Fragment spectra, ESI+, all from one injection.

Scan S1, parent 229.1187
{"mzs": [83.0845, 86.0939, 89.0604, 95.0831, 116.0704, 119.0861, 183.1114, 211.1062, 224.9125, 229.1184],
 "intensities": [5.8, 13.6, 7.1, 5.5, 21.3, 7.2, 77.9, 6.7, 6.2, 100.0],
 "assignment": ["C6H11+ loss of C4H6N2O4", "", "C4H9O2+ loss of C6H8N2O2", "", "C5H10NO2+ loss of C5H7NO2", "C9H11+ loss of CH6N2O4", "C9H15N2O2+ loss of CH2O2", "C10H15N2O3+ loss of H2O", "", "C10H17N2O4+ (precursor)"]}
ID: C10H17N2O4+; most likely C10H16N2O4 as [M+H]+. No structure assigned. (p = 0.88). Eluted at 1.3 min.
Candidates for C10H16N2O4 [M+H]+, with the chance of each: Pyroglutamylvaline, CC(C)C(NC(=O)C1CCC(=O)N1)C(=O)O: 0.30; 3-(3,6-dioxo-5-propan-2-ylpiperazin-2-yl)propanoic acid, CC(C)C1NC(=O)C(CCC(=O)O)NC1=O: 0.11; none of these: 0.59

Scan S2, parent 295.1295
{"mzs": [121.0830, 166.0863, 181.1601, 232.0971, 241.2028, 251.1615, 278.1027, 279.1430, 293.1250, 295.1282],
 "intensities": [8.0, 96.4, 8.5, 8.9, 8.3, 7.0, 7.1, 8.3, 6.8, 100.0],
 "assignment": ["", "C9H12NO2+ loss of C5H7NO3", "", "C13H14NO3+ loss of CH5NO2", "", "", "C14H16NO5+ loss of NH3", "", "", ""]}
ID: C14H19N2O5+; most likely C14H18N2O5 as [M+H]+. No structure assigned. (p = 0.96). Eluted at 1.7 min.
Candidates for C14H18N2O5 [M+H]+, with the chance of each: Glutamylphenylalanine, NC(CCC(=O)NC(Cc1ccccc1)C(=O)O)C(=O)O: 0.43; 4-amino-4-[(1-carboxy-2-phenylethyl)carbamoyl]butanoic acid, NC(CCC(=O)O)C(=O)NC(Cc1ccccc1)C(=O)O: 0.03; none of these: 0.54

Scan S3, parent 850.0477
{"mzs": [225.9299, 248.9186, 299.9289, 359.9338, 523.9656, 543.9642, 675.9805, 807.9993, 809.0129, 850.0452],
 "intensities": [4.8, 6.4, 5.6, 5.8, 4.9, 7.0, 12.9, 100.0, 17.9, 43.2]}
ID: No confident match or formula. Eluted at 2.0 min.

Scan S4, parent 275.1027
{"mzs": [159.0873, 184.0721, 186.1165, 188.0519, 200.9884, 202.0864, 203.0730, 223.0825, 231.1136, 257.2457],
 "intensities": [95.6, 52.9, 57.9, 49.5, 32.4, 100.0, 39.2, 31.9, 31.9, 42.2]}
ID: Unknown. Eluted at 2.2 min.

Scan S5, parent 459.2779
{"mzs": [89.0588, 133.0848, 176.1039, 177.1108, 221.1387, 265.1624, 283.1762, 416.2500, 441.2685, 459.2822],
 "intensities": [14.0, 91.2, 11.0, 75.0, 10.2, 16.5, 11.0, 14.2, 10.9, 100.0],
 "assignment": ["C4H9O2+", "C6H13O3+", "", "C8H17O4+", "C10H21O5+", "C12H25O6+ loss of C8H18O5", "C12H27O7+ loss of C8H16O4", "", "C20H41O10+ loss of H2O", "C20H43O11+ (precursor)"]}
ID: Ion formula C20H43O11+; adduct and structure open. (p = 1.00). Eluted at 2.4 min.

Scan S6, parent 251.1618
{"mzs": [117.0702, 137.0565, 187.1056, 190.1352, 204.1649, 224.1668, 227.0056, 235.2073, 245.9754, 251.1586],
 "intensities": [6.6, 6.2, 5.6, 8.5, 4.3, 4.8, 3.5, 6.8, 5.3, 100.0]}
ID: Not annotated. Eluted at 3.7 min.

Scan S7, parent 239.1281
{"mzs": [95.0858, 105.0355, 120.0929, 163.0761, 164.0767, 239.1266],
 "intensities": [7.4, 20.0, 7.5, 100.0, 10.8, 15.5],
 "assignment": ["C7H11+ loss of C6H8O4", "", "", "C10H11O2+ loss of C3H8O2", "", "C13H19O4+ (precursor)"]}
ID: C13H19O4+; most likely C13H18O4 as [M+H]+. No structure assigned. (p = 0.99). Eluted at 3.8 min.
Candidates for C13H18O4 [M+H]+, with the chance of each: 1-(2-hydroxypropoxy)propan-2-yl benzoate, CC(O)COCC(C)OC(=O)c1ccccc1: 0.30; 3-(3-hydroxypropoxy)propyl benzoate, O=C(OCCCOCCCO)c1ccccc1: 0.12; 2-(2-hydroxypropoxy)propyl benzoate, CC(O)COC(C)COC(=O)c1ccccc1: 0.06; 1-(1-hydroxypropan-2-yloxy)propan-2-yl benzoate, CC(CO)OCC(C)OC(=O)c1ccccc1: 0.06; 2-(1-hydroxypropan-2-yloxy)propyl benzoate, CC(CO)OC(C)COC(=O)c1ccccc1: 0.03; none of these: 0.43

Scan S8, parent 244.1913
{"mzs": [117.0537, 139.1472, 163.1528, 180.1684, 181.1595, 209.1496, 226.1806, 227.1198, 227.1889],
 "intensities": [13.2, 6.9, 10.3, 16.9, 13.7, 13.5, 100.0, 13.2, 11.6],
 "assignment": ["C5H9O3+ loss of C8H17N", "C10H19+ loss of C3H7NO3", "", "", "C12H21O+ loss of CH5NO2", "", "C13H24NO2+ loss of H2O", "", ""]}
ID: C13H26NO3+; most likely C13H25NO3 as [M+H]+. No structure assigned. (p = 0.95). Eluted at 3.9 min.

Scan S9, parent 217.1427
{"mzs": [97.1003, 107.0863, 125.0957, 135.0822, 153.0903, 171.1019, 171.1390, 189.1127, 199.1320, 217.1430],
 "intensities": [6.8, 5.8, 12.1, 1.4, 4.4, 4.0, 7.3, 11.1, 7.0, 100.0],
 "assignment": ["C7H13+ loss of C4H8O4", "C8H11+ loss of C3H10O4", "C8H13O+ loss of C3H8O3", "", "C9H13O2+ loss of C2H8O2", "C9H15O3+ loss of C2H6O", "C10H19O2+ loss of CH2O2", "C9H17O4+ loss of C2H4", "C11H19O3+ loss of H2O", "C11H21O4+ (precursor)"]}
ID: Ion formula C11H21O4+; adduct and structure open. (p = 0.98). Eluted at 4.1 min.

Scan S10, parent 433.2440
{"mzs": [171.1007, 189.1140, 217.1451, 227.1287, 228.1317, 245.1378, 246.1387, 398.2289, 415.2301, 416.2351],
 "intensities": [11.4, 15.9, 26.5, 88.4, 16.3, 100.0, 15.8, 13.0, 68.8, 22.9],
 "assignment": ["C9H15O3+", "", "", "C12H19O4+", "", "C12H21O5+ loss of C9H16O4", "", "", "C21H35O8+ loss of H2O", ""]}
ID: Ion formula probably C21H37O9+. Eluted at 4.1 min.

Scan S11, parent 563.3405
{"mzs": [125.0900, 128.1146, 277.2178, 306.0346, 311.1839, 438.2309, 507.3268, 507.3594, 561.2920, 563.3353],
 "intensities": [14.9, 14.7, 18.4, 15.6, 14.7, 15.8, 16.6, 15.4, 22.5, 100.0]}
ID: No confident match or formula. Eluted at 4.8 min.

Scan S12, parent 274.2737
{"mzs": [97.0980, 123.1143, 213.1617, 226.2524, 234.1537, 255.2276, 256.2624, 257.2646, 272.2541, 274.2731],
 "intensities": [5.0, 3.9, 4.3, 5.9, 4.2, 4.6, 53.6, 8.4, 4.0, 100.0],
 "assignment": ["", "", "", "C15H32N+ loss of CH4O2", "", "", "C16H34NO+ loss of H2O", "", "", "C16H36NO2+ (precursor)"]}
ID: C16H36NO2+; most likely C16H35NO2 as [M+H]+. No structure assigned. (p = 0.91). Eluted at 4.9 min.

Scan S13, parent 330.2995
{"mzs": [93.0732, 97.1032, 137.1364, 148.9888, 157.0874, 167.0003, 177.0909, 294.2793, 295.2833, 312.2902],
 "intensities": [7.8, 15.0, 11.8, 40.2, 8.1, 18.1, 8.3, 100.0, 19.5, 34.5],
 "assignment": ["", "", "", "", "", "", "", "C19H36NO+ loss of 2 H2O", "", "C19H38NO2+ loss of H2O"]}
ID: Ion formula C19H40NO3+; adduct and structure open. (p = 0.97). Eluted at 5.0 min.

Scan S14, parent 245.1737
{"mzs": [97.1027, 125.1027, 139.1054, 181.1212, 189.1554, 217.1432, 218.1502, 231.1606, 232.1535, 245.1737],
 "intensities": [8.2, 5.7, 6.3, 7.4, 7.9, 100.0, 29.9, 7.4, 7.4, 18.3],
 "assignment": ["", "", "", "C11H17O2+ loss of C2H8O2", "", "C11H21O4+ loss of C2H4", "", "C12H23O4+ loss of CH2", "", "C13H25O4+ (precursor)"]}
ID: C13H25O4+; most likely C13H24O4 as [M+H]+. No structure assigned. (p = 0.93). Eluted at 5.5 min.
Candidates for C13H24O4 [M+H]+, with the chance of each: Diethyl azelate, CCOC(=O)CCCCCCCC(=O)OCC: 0.13; diethyl 2-hexylpropanedioate, CCCCCCC(C(=O)OCC)C(=O)OCC: 0.05; none of these: 0.82

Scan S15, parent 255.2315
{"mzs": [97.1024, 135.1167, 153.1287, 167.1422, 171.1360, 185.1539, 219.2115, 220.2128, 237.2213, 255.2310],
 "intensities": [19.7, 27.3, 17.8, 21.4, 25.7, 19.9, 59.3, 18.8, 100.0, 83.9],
 "assignment": ["", "C10H15+ loss of C6H16O2", "", "C11H19O+ loss of C5H12O", "", "C11H21O2+ loss of C5H10", "C16H27+ loss of 2 H2O", "", "C16H29O+ loss of H2O", "C16H31O2+ (precursor)"]}
ID: [M+H]+ of FA 16:1, C16H30O2. (p = 0.93). Eluted at 5.8 min.

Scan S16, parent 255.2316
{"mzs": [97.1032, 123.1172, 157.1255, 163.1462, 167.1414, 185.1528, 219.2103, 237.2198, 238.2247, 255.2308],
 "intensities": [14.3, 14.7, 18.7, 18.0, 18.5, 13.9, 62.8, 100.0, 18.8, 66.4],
 "assignment": ["", "C9H15+ loss of C7H16O2", "", "", "C11H19O+ loss of C5H12O", "C11H21O2+ loss of C5H10", "C16H27+ loss of 2 H2O", "C16H29O+ loss of H2O", "", "C16H31O2+ (precursor)"]}
ID: Ion formula C16H31O2+; adduct and structure open. (p = 1.00). Eluted at 5.8 min.
Candidates for C16H30O2 [M+H]+, with the chance of each: 5-hexadecanolide, CCCCCCCCCCCC1CCCC(=O)O1: 0.06; 5-Dodecyldihydro-2(3H)-furanone, CCCCCCCCCCCCC1CCC(=O)O1: 0.04; none of these: 0.90

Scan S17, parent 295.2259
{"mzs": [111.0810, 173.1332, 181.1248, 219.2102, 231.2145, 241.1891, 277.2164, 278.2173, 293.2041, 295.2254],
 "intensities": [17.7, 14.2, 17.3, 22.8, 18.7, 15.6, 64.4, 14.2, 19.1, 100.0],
 "assignment": ["C7H11O+ loss of C11H20O2", "", "", "C16H27+ loss of C2H4O3", "", "", "C18H29O2+ loss of H2O", "", "", "C18H31O3+ (precursor)"]}
ID: Ion formula C18H31O3+; adduct and structure open. (p = 0.99). Eluted at 5.8 min.

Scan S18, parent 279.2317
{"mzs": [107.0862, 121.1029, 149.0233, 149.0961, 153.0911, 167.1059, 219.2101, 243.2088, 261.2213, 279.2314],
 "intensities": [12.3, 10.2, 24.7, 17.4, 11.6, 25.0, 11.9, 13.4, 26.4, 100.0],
 "assignment": ["C8H11+ loss of C10H20O2", "", "", "C10H13O+ loss of C8H18O", "C9H13O2+ loss of C9H18", "C10H15O2+ loss of C8H16", "C16H27+ loss of C2H4O2", "C18H27+ loss of 2 H2O", "C18H29O+ loss of H2O", "C18H31O2+ (precursor)"]}
ID: Ion formula C18H31O2+; adduct and structure open. (p = 1.00). Eluted at 6.1 min.

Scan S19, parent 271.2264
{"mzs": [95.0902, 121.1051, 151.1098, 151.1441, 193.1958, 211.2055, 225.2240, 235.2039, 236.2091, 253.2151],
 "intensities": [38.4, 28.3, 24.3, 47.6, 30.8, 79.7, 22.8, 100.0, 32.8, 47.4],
 "assignment": ["", "", "", "", "C14H25+ loss of C2H6O3", "C14H27O+ loss of C2H4O2", "", "C16H27O+ loss of 2 H2O", "", "C16H29O2+ loss of H2O"]}
ID: Ion formula C16H31O3+; adduct and structure open. (p = 0.96). Eluted at 6.1 min.

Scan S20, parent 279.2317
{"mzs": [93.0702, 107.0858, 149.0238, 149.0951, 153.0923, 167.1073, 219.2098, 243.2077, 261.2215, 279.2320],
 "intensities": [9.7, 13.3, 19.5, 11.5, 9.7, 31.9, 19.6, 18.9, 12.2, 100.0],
 "assignment": ["C7H9+ loss of C11H22O2", "C8H11+ loss of C10H20O2", "", "C10H13O+ loss of C8H18O", "", "C10H15O2+ loss of C8H16", "C16H27+ loss of C2H4O2", "", "C18H29O+ loss of H2O", "C18H31O2+ (precursor)"]}
ID: Ion formula C18H31O2+; adduct and structure open. (p = 1.00). Eluted at 6.1 min.

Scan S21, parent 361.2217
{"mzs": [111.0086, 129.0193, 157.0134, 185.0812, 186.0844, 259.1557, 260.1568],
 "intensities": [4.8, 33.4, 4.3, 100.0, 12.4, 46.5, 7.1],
 "assignment": ["C5H3O3+", "C5H5O4+", "C6H5O5+", "C9H13O4+ loss of C9H20O3", "", "C13H23O5+ loss of C5H10O2", ""]}
ID: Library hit: Tributyl citrate; C18H32O7; [M+H]+; C(CC)COC(=O)C(O)(CC(=O)OCCCC)CC(=O)OCCCC. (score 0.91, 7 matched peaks). Eluted at 6.1 min.

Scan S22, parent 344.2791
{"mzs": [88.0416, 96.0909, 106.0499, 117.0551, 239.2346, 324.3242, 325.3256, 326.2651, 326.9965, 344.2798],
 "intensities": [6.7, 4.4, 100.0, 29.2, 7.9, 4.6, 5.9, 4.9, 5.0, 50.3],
 "assignment": ["", "", "C3H8NO3+", "C5H9O3+", "C16H31O+ loss of C3H7NO3", "", "", "", "", "C19H38NO4+ (precursor)"]}
ID: Ion formula C19H38NO4+; adduct and structure open. (p = 0.97). Eluted at 6.3 min.

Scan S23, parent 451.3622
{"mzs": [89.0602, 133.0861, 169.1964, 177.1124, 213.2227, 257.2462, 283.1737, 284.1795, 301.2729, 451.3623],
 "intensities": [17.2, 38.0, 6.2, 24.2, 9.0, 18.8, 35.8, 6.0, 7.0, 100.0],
 "assignment": ["", "", "", "", "C14H29O+", "C16H33O2+ loss of C8H18O5", "C12H27O7+ loss of C12H24", "", "C18H37O3+ loss of C6H14O4", "C24H51O7+ (precursor)"]}
ID: C24H51O7+; most likely C24H50O7 as [M+H]+. No structure assigned. (p = 0.97). Eluted at 6.5 min.
Candidates for C24H50O7 [M+H]+, with the chance of each: Hexaethylene glycol monododecyl ether, CCCCCCCCCCCCOCCOCCOCCOCCOCCOCCO: 0.46; none of these: 0.54

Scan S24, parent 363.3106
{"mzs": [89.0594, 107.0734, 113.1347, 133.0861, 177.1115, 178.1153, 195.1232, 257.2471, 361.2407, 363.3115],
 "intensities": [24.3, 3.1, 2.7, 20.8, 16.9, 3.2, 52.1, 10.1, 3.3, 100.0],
 "assignment": ["", "", "", "", "", "", "C8H19O5+ loss of C12H24", "C16H33O2+ loss of C4H10O3", "", "C20H43O5+ (precursor)"]}
ID: C20H42O5, [M+H]+: 3,6,9,12-Tetraoxatetracosan-1-ol or an isomer (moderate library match). CCCCCCCCCCCCOCCOCCOCCOCCO Branching and double-bond position are not determined by this spectrum. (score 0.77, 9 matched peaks). Eluted at 6.5 min.

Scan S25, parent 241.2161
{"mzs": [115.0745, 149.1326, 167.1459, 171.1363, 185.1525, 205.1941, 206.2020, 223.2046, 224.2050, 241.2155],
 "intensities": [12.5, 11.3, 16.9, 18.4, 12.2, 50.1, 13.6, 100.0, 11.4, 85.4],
 "assignment": ["C6H11O2+ loss of C9H18", "", "", "C10H19O2+ loss of C5H10", "C11H21O2+ loss of C4H8", "C15H25+ loss of 2 H2O", "", "C15H27O+ loss of H2O", "", "C15H29O2+ (precursor)"]}
ID: C15H29O2+; most likely C15H28O2 as [M+H]+. No structure assigned. (p = 0.93). Eluted at 6.6 min.

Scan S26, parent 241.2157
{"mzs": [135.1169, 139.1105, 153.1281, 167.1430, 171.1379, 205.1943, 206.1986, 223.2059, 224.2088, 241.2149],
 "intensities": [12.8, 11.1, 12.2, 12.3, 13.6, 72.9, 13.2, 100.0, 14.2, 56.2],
 "assignment": ["", "C9H15O+ loss of C6H14O", "C10H17O+ loss of C5H12O", "C11H19O+ loss of C4H10O", "C10H19O2+ loss of C5H10", "C15H25+ loss of 2 H2O", "", "C15H27O+ loss of H2O", "", "C15H29O2+ (precursor)"]}
ID: C15H29O2+; most likely C15H28O2 as [M+H]+. No structure assigned. (p = 0.94). Eluted at 6.7 min.

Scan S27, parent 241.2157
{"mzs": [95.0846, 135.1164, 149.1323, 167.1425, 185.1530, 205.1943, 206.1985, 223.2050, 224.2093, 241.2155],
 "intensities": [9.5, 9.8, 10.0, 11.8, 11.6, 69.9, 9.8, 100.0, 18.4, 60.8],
 "assignment": ["C7H11+ loss of C8H18O2", "", "", "C11H19O+ loss of C4H10O", "C11H21O2+ loss of C4H8", "C15H25+ loss of 2 H2O", "", "C15H27O+ loss of H2O", "", "C15H29O2+ (precursor)"]}
ID: C15H29O2+; most likely C15H28O2 as [M+H]+. No structure assigned. (p = 0.94). Eluted at 6.7 min.

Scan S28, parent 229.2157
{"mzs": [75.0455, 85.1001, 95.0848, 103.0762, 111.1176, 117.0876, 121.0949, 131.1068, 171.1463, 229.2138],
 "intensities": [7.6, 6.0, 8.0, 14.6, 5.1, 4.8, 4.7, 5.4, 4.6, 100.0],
 "assignment": ["", "C6H13+ loss of C8H16O2", "C7H11+ loss of C7H18O2", "C5H11O2+ loss of C9H18", "C8H15+ loss of C6H14O2", "", "", "C7H15O2+ loss of C7H14", "", "C14H29O2+ (precursor)"]}
ID: Ion formula C14H29O2+; adduct and structure open. May be an in-source fragment. (p = 0.98). Eluted at 6.7 min.

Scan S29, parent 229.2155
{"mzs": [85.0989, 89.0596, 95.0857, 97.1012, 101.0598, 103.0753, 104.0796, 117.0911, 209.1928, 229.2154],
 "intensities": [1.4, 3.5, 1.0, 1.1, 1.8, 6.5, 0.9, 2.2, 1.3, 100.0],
 "assignment": ["", "", "C7H11+ loss of C7H18O2", "C7H13+ loss of C7H16O2", "C5H9O2+ loss of C9H20", "C5H11O2+ loss of C9H18", "", "C6H13O2+ loss of C8H16", "", "C14H29O2+ (precursor)"]}
ID: Ion formula C14H29O2+; adduct and structure open. May be an in-source fragment. (p = 1.00). Eluted at 6.8 min.

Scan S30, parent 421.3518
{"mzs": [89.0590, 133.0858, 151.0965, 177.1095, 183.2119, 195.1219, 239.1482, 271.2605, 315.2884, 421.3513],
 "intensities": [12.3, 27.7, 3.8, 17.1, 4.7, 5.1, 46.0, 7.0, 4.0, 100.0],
 "assignment": ["", "", "C6H15O4+", "", "C13H27+", "C8H19O5+", "C10H23O6+ loss of C13H26", "C17H35O2+ loss of C6H14O4", "C19H39O3+ loss of C4H10O3", "C23H49O6+ (precursor)"]}
ID: C23H49O6+; most likely C23H48O6 as [M+H]+. No structure assigned. Likely class: Organooxygen compounds. (p = 0.93). Eluted at 6.8 min.
Candidates for C23H48O6 [M+H]+, with the chance of each: 2-[2-[2-[2-(2-tridecoxyethoxy)ethoxy]ethoxy]ethoxy]ethanol, CCCCCCCCCCCCCOCCOCCOCCOCCOCCO: 0.46; CC(C)CC(C)CC(C)CC(C)COCCOCCOCCOCCOCCO: 0.04; CC(C)CC(C)CCCC(C)CCOCCOCCOCCOCCOCCO: 0.03; none of these: 0.47

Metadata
Organism: Homo sapiens
Mass spectrometer: maXis
Preparation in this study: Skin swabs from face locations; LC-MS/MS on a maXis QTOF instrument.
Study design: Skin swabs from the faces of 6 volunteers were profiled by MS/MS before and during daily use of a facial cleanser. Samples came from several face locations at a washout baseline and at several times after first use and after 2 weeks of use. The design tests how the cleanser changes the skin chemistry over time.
Time: day 14, 84 hours after use
Treatment: Colgate facial cleanser
Material: facial skin swab
Title: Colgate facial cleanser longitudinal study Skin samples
